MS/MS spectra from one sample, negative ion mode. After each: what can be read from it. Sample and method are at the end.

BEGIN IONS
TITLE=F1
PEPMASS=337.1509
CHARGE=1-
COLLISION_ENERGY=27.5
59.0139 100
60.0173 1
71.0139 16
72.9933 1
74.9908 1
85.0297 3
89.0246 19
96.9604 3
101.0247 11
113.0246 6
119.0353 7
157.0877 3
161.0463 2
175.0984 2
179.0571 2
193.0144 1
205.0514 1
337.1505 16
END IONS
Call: C14H25O9-; most likely C14H26O9 as [M-H]-. No structure assigned.
Peak assignments: 59.0139 C2H3O2- | 71.0139 C3H3O2- | 89.0246 C3H5O3- | 101.0247 C4H5O3- | 113.0246 C5H5O3- | 119.0353 C4H7O4- | 337.1505 C14H25O9- (precursor)

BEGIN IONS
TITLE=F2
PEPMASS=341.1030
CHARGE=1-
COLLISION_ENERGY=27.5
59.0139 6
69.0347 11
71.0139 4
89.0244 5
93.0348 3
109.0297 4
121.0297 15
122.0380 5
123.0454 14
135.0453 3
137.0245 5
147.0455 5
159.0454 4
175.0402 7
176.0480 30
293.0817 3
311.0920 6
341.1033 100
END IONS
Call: C19H17O6-; most likely C19H18O6 as [M-H]-. No structure assigned.
Peak assignments: 59.0139 C2H3O2- | 69.0347 C4H5O- | 71.0139 C3H3O2- | 89.0244 C3H5O3- | 93.0348 C6H5O- | 109.0297 C6H5O2- | 121.0297 C7H5O2- | 122.0380 C7H6O2-• | 123.0454 C7H7O2- | 135.0453 C8H7O2- | 137.0245 C7H5O3- | 147.0455 C9H7O2- | 159.0454 C10H7O2- | 175.0402 C10H7O3- | 176.0480 C10H8O3-• | 293.0817 C18H13O4- (loss of CH4O2) | 311.0920 C18H15O5- (loss of CH2O) | 341.1033 C19H17O6- (precursor)
Ranked candidates for C19H18O6 [M-H]-: sesamin monocatechol, Oc1ccc(C2OCC3C(c4ccc5c(c4)OCO5)OCC23)cc1O: 26% | not listed: 74%

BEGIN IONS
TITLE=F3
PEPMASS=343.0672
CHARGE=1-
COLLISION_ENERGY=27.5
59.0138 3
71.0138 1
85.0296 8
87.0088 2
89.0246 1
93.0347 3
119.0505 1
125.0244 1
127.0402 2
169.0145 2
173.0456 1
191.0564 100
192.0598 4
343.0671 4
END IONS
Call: Level 2: Theogallin | C14H16O10 | [M-H]- | O=C(OC1CC(O)(C(=O)O)CC(O)C1O)c1cc(O)c(O)c(O)c1. Compound class: Organic oxygen compounds / Organooxygen compounds.
Peak assignments: 85.0296 C4H5O2- | 93.0347 C6H5O- | 125.0244 C6H5O3- (piece *c1cc(O)c(O)c(O)c1) | 127.0402 C6H7O3- | 169.0145 C7H5O5- gallate | 173.0456 C7H9O5- | 191.0564 C7H11O6- quinate | 343.0671 C14H15O10- (precursor)

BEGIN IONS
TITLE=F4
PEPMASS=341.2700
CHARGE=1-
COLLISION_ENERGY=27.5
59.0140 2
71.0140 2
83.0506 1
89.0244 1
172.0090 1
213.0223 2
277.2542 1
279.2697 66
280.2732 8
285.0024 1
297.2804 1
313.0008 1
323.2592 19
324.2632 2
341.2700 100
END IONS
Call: C20H37O4-; most likely C20H38O4 as [M-H]-. No structure assigned. Likely class: Fatty Acyls.
Peak assignments: 279.2697 C19H35O- (loss of CH2O3) | 323.2592 C20H35O3- (loss of H2O) | 341.2700 C20H37O4- (precursor)
Ranked candidates for C20H38O4 [M-H]-: Eicosanedioic acid, O=C(O)CCCCCCCCCCCCCCCCCCC(=O)O: 29% | 2,6,10,14-tetramethylhexadecanedioic acid, CC(CCCC(C)CCCC(C)C(=O)O)CCCC(C)CC(=O)O: 8% | not listed: 63%

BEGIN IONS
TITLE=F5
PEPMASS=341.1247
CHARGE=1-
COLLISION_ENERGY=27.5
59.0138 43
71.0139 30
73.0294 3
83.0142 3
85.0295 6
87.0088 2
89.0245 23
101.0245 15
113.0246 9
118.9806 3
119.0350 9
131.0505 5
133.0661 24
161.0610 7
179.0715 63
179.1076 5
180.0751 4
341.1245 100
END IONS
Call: Level 3: related to the [M-H]- ion of 2-[4-(3-hydroxybutyl)phenoxy]-6-(hydroxymethyl)oxane-3,4,5-triol, CC(O)CCc1ccc(OC2OC(CO)C(O)C(O)C2O)cc1, with +O -H2 (+13.9793 Da). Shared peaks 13, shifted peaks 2. That gives C16H22O8 ([M-H]-). The scaffold is a hypothesis.
Peak assignments: 59.0138 C2H3O2- | 71.0139 C3H3O2- | 73.0294 C3H5O2- | 83.0142 C4H3O2- | 85.0295 C4H5O2- | 87.0088 C3H3O3- | 89.0245 C3H5O3- | 101.0245 C4H5O3- | 113.0246 C5H5O3- | 119.0350 C4H7O4- | 179.0715 C10H11O3- | 341.1245 C16H21O8- (precursor)

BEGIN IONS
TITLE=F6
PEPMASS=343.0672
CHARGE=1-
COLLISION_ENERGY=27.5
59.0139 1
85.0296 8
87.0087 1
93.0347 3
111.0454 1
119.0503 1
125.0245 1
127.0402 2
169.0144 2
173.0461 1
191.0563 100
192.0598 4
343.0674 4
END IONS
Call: C14H16O10, seen as [M-H]-. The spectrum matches Theogallin, O=C(OC1CC(O)(C(=O)O)CC(O)C1O)c1cc(O)c(O)c(O)c1 (MSI level 2). Belongs to Organooxygen compounds.
Peak assignments: 85.0296 C4H5O2- | 93.0347 C6H5O- | 111.0454 C6H7O2- | 125.0245 C6H5O3- (piece *c1cc(O)c(O)c(O)c1) | 127.0402 C6H7O3- | 169.0144 C7H5O5- gallate | 173.0461 C7H9O5- | 191.0563 C7H11O6- quinate | 343.0674 C14H15O10- (precursor)

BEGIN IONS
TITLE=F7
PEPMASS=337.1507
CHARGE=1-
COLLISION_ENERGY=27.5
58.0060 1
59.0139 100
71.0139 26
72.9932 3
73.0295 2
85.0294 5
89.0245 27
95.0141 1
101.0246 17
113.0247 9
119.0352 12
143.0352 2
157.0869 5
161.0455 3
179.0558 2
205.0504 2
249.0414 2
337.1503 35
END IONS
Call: Composition C14H25O9-; not identified further.
Peak assignments: 59.0139 C2H3O2- | 71.0139 C3H3O2- | 85.0294 C4H5O2- | 89.0245 C3H5O3- | 101.0246 C4H5O3- | 113.0247 C5H5O3- | 119.0352 C4H7O4- | 157.0869 C8H13O3- | 337.1503 C14H25O9- (precursor)

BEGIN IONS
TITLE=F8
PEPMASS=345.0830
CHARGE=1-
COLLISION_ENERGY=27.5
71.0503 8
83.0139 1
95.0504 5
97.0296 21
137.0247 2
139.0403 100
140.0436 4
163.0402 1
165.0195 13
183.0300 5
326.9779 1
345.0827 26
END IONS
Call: Level 3: related to the [M-H]- ion of Phloracetophenone 4'-O-glucoside, CC(=O)c1c(O)cc(OC2OC(CO)C(O)C(O)C2O)cc1O, with +O (+15.9949 Da). 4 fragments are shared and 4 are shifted. That gives C14H18O10 ([M-H]-). The scaffold is a hypothesis.
Peak assignments: 83.0139 C4H3O2- | 95.0504 C6H7O- | 97.0296 C5H5O2- | 137.0247 C7H5O3- | 139.0403 C7H7O3- | 163.0402 C9H7O3- | 165.0195 C8H5O4- | 183.0300 C8H7O5- | 345.0827 C14H17O10- (precursor)

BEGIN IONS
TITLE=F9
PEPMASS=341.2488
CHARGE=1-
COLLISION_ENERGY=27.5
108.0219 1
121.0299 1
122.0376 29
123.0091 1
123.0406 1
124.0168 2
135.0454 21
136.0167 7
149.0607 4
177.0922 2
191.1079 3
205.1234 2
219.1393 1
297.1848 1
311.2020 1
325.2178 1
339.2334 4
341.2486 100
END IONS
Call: Composition C23H33O2-; not identified further. Likely class: Phenols.
Peak assignments: 122.0376 C7H6O2-• | 135.0454 C8H7O2- | 149.0607 C9H9O2- | 177.0922 C11H13O2- | 191.1079 C12H15O2- | 205.1234 C13H17O2- | 219.1393 C14H19O2- | 311.2020 C21H27O2- (loss of C2H6) | 325.2178 C22H29O2- (loss of CH4) | 341.2486 C23H33O2- (precursor)

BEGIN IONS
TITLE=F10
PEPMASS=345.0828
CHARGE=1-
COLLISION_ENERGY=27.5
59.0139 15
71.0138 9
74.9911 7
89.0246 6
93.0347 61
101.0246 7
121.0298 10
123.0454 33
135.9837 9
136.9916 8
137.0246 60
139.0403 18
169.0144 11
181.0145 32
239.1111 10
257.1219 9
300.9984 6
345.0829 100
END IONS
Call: C14H17O10-; most likely C14H18O10 as [M-H]-. No structure assigned.
Peak assignments: 59.0139 C2H3O2- | 71.0138 C3H3O2- | 89.0246 C3H5O3- | 93.0347 C6H5O- | 101.0246 C4H5O3- | 121.0298 C7H5O2- | 123.0454 C7H7O2- | 137.0246 C7H5O3- | 139.0403 C7H7O3- | 169.0144 C7H5O5- | 181.0145 C8H5O5- | 345.0829 C14H17O10- (precursor)

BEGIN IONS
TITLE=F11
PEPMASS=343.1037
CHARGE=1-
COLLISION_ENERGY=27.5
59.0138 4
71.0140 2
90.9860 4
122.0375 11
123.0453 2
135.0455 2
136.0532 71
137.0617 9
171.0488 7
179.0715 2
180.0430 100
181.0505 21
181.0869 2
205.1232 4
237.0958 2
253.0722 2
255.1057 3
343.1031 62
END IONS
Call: Level 3: related to the [M-H]- ion of gentisic acid 5-O-beta-glucoside, O=C(O)c1cc(OC2OC(CO)C(O)C(O)C2O)ccc1O, with +C2H4 (+28.0313 Da). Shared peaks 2, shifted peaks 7. Likely C15H20O9, observed as [M-H]-. The formula is firmer than the structure.
Peak assignments: 71.0140 C3H3O2- | 123.0453 C7H7O2- | 136.0532 C8H8O2-• | 137.0617 C8H9O2- | 179.0715 C10H11O3- | 180.0430 C9H8O4-• | 181.0505 C9H9O4- | 253.0722 C12H13O6- (loss of C3H6O3) | 343.1031 C15H19O9- (precursor)

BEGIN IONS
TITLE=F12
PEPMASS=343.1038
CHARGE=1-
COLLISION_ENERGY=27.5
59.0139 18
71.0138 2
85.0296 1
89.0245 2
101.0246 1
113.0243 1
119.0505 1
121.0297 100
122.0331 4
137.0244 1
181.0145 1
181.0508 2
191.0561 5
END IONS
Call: C15H19O9-; most likely C15H20O9 as [M-H]-. No structure assigned.
Peak assignments: 59.0139 C2H3O2- | 121.0297 C7H5O2- | 191.0561 C7H11O6-

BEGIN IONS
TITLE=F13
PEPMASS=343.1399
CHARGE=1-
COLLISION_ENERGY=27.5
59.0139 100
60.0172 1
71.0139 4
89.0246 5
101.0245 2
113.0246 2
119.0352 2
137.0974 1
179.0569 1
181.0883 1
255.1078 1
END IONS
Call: C16H23O8-; most likely C16H24O8 as [M-H]-. No structure assigned.
Peak assignments: 59.0139 C2H3O2- | 71.0139 C3H3O2- | 89.0246 C3H5O3-

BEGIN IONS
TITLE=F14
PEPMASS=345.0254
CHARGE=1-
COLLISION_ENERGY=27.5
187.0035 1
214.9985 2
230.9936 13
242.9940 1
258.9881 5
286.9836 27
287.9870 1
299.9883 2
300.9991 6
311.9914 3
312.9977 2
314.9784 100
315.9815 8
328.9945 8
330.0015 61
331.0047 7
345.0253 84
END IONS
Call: C16H9O9-; most likely C16H10O9 as [M-H]-. No structure assigned.

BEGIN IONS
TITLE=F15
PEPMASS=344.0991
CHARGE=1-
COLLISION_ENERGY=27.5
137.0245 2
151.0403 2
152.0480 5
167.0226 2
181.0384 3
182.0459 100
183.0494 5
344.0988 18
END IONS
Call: C14H18NO9-; most likely C14H19NO9 as [M-H]-. No structure assigned. Likely class: Organooxygen compounds.
Peak assignments: 182.0459 C8H8NO4- | 344.0988 C14H18NO9- (precursor)

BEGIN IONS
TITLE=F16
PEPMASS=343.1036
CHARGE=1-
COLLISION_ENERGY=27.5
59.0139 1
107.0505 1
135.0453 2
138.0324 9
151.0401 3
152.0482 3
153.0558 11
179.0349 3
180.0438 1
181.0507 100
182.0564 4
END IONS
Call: C15H19O9-; most likely C15H20O9 as [M-H]-. No structure assigned. Likely class: Organooxygen compounds.
Peak assignments: 153.0558 C8H9O3- | 181.0507 C9H9O4-

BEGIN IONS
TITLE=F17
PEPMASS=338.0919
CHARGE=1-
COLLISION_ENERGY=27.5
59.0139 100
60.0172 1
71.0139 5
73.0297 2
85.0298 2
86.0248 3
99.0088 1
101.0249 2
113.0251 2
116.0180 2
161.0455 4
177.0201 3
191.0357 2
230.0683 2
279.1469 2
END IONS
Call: Best ion formula, uncertain: C12H20NO8S-.
Peak assignments: 59.0139 C2H3O2- | 71.0139 C3H3O2- | 161.0455 C6H9O5-

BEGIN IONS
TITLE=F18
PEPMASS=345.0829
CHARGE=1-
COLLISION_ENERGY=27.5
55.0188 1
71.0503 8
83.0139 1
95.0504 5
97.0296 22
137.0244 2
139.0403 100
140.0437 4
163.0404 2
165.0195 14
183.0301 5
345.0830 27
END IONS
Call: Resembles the [M-H]- spectrum of Phloracetophenone 4'-O-glucoside (CC(=O)c1c(O)cc(OC2OC(CO)C(O)C(O)C2O)cc1O, m/z 329.0878); the precursor differs by +O. (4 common, 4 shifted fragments) Formula C14H18O10, [M-H]-. The formula is firmer than the structure.
Peak assignments: 83.0139 C4H3O2- | 95.0504 C6H7O- | 97.0296 C5H5O2- | 137.0244 C7H5O3- | 139.0403 C7H7O3- | 163.0404 C9H7O3- | 165.0195 C8H5O4- | 183.0301 C8H7O5- | 345.0830 C14H17O10- (precursor)

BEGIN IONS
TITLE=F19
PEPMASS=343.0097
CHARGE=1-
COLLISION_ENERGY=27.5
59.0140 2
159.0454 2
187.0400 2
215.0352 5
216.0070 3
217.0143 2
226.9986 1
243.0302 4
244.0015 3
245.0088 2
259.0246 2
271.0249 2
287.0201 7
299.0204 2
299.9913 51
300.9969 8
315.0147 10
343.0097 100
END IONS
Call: C16H7O9-; most likely C16H8O9 as [M-H]-. No structure assigned.
Peak assignments: 243.0302 C13H7O5- (loss of C3O4) | 259.0246 C13H7O6- (loss of C3O3) | 343.0097 C16H7O9- (precursor)
Ranked candidates for C16H8O9 [M-H]-: CC(=O)Oc1c(O)cc2c(=O)oc3c(O)c(O)cc4c(=O)oc1c2c34: 19% | CC(=O)Oc1cc2c(=O)oc3c(O)c(O)cc4c(=O)oc(c1O)c2c34 (in silico): 12% | CC(=O)c1c(O)c(O)c2oc(=O)c3cc(O)c(O)c4oc(=O)c1c2c43 (in silico): 4% | not listed: 65%

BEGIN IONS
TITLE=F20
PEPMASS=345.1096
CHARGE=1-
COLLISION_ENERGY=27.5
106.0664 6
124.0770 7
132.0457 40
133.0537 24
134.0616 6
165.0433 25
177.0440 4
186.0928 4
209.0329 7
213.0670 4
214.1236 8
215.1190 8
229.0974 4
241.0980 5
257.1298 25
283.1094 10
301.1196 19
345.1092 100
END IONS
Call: C17H17N2O6-; most likely C17H18N2O6 as [M-H]-. No structure assigned.
Peak assignments: 106.0664 C7H8N- | 124.0770 C7H10NO- | 132.0457 C8H6NO- | 133.0537 C8H7NO-• | 134.0616 C8H8NO- | 165.0433 C8H7NO3-• | 186.0928 C12H12NO- | 209.0329 C9H7NO5-• | 213.0670 C12H9N2O2- | 214.1236 C14H16NO- | 215.1190 C13H15N2O- | 241.0980 C14H13N2O2- | 257.1298 C15H17N2O2- (loss of C2O4) | 283.1094 C16H15N2O3- (loss of CH2O3) | 301.1196 C16H17N2O4- (loss of CO2) | 345.1092 C17H17N2O6- (precursor)

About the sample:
Source given for the study: Punica granatum
Instrument: Q Exactive
Data set: Reference metabolome of Punica granatum, several tissues, redundant spectra removed
